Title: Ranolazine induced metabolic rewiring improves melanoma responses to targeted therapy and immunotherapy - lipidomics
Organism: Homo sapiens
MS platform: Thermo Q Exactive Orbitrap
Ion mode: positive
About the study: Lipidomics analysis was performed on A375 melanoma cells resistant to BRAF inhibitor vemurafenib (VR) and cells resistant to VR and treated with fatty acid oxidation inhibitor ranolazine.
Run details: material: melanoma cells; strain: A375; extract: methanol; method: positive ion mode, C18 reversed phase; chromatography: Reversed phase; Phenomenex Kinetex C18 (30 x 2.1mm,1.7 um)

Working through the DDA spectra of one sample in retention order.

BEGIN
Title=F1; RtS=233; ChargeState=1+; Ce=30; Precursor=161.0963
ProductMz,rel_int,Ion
55.055,0.17,C4H7+
57.038,0.11,
101.097,0.26,
105.070,0.30,C8H9+
119.086,0.48,C9H11+
133.101,0.72,C10H13+
143.086,0.14,C11H11+
161.096,1.00,precursor
END
Ion formula C11H13O+; adduct and structure open.

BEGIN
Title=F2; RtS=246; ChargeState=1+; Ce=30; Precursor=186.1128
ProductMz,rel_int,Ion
76.103,0.37,
92.103,0.90,
123.080,0.44,C8H11O+
126.091,0.50,C7H12NO+
168.102,1.00,C9H14NO2+
186.113,0.65,precursor
END
Ion formula C9H16NO3+; adduct and structure open.
Candidates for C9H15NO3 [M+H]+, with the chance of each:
  Ecgonine, CN1C2CCC1C(C(=O)O)C(O)C2 (0.36)
  methyl 3-hydroxy-1-azabicyclo[2.2.2]octane-3-carboxylate, COC(=O)C1(O)CN2CCC1CC2 (0.04)
  3-(2-oxoazepan-1-yl)propanoic acid, O=C(O)CCN1CCCCCC1=O (0.04)
  something else (0.56)

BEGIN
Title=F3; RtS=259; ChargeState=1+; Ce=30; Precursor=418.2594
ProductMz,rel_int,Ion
69.027,0.09,
74.036,0.10,
88.000,0.09,
88.113,0.34,
92.105,0.14,
117.055,0.16,C5H9O3+
123.160,0.12,
135.081,0.37,C9H11O+
173.097,0.16,C12H13O+
191.107,1.00,C12H15O2+
191.123,0.14,
209.118,0.39,C12H17O3+
336.340,0.11,
END
Ion formula C24H36NO5+; adduct and structure open.

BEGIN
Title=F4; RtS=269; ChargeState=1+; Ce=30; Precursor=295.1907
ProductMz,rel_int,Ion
95.086,0.63,C7H11+
99.045,0.50,C5H7O2+
109.102,0.62,C8H13+
123.081,1.00,C8H11O+
137.097,0.48,C9H13O+
141.029,0.39,
165.889,0.39,
211.847,0.44,
END
Ion formula C17H27O4+; adduct and structure open.
Candidates, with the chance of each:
  Phytuberin, CC(=O)OC(C)(C)C1CCC2(C)COC3(C)C=COC23C1 as [M+H]+ (0.27)
  Methynolide, CCC1OC(=O)C(C)C(O)C(C)CC(C)C(=O)C=CC1(C)O as [M+H-H2O]+ (0.04)
  something else (0.69)

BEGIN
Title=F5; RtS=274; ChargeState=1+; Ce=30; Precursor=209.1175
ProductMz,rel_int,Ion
57.034,0.03,
83.086,0.02,
92.104,0.02,
95.050,0.02,
107.050,0.10,C7H7O+
107.086,0.02,
121.101,0.04,C9H13+
123.082,0.02,
135.081,1.00,C9H11O+
135.117,0.04,
149.023,0.81,
149.059,0.02,
149.097,0.03,
149.133,0.02,
151.074,0.02,
163.112,0.02,
167.033,0.02,
167.070,0.02,
167.107,0.03,
191.108,0.03,
209.116,0.18,precursor
END
Ion formula C12H17O3+; adduct and structure open. May be an in-source fragment.

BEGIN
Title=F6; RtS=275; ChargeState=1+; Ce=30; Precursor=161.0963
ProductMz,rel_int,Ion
83.086,0.26,
92.103,0.20,
101.060,0.22,
101.097,0.52,
105.071,0.30,C8H9+
119.086,0.59,C9H11+
133.101,0.91,C10H13+
143.086,0.15,C11H11+
161.096,1.00,precursor
END
Ion formula C11H13O+; adduct and structure open.

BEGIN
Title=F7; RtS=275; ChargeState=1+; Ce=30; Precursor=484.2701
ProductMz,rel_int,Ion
54.981,0.05,
88.113,0.19,
91.055,0.17,C7H7+
102.887,0.07,
135.081,0.59,C9H11O+
165.166,0.07,
209.117,1.00,C12H17O3+
261.187,0.07,C17H25O2+
END
Ion C28H38NO6+, likely [M+NH4]+ of C28H34O6; structure open. Likely class: Benzene and substituted derivatives.
Candidates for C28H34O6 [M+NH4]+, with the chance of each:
  CC(C)(c1ccc(OCC(O)CO)cc1)c1ccc(OCC(O)COCc2ccccc2)cc1 (in silico) (0.22)
  something else (0.78)

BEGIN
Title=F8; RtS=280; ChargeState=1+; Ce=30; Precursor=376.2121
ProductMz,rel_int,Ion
104.907,0.06,
135.081,0.78,C9H11O+
150.872,0.05,
161.097,0.11,C11H13O+
173.096,0.10,
191.107,1.00,C12H15O2+
209.117,0.69,
213.173,0.05,
END
Ion formula C21H30NO5+; adduct and structure open. This ion alone may not settle the call.

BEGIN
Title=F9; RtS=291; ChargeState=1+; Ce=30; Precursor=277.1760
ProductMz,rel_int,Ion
100.076,0.44,C5H10NO+
112.076,0.12,C6H10NO+
114.091,0.05,C6H12NO+
130.086,0.54,C6H12NO2+
132.139,0.24,C7H18NO+
146.154,0.48,C8H20NO+
174.113,0.86,C8H16NO3+
277.176,1.00,precursor
END
Ion C12H25N2O5+, likely [M+H]+ of C12H24N2O5; structure open.

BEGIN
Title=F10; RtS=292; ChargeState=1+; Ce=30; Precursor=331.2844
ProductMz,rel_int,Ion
57.071,1.00,C4H9+
71.086,0.88,C5H11+
302.990,0.69,
308.790,0.69,
END
Ion formula C19H39O4+; adduct and structure open.

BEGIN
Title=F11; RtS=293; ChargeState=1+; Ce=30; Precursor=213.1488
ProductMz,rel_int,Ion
137.096,0.85,C9H13O+
153.091,1.00,C9H13O2+
END
Ion formula C12H21O3+; adduct and structure open. This ion alone may not settle the call.

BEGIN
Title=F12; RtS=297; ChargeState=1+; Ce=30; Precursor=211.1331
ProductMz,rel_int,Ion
113.073,0.27,
123.081,0.36,C8H11O+
123.117,0.29,C9H15+
147.117,0.36,C11H15+
151.029,0.27,
151.112,1.00,C10H15O+
END
Ion formula C12H19O3+; adduct and structure open.

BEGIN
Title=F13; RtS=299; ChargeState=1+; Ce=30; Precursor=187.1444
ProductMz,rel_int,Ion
60.082,0.21,C3H10N+
92.103,0.07,
104.993,0.14,
145.097,1.00,C6H13N2O2+
187.144,0.16,precursor
END
Ion formula C9H19N2O2+; adduct and structure open. This ion alone may not settle the call.

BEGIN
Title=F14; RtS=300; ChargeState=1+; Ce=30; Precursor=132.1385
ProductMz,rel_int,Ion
58.066,0.06,C3H8N+
72.082,0.21,C4H10N+
73.089,0.02,
86.097,0.92,C5H12N+
90.092,0.37,C4H12NO+
100.113,0.06,C6H14N+
114.128,0.06,C7H16N+
115.136,0.07,
132.138,1.00,precursor
END
Ion formula C7H18NO+; adduct and structure open.
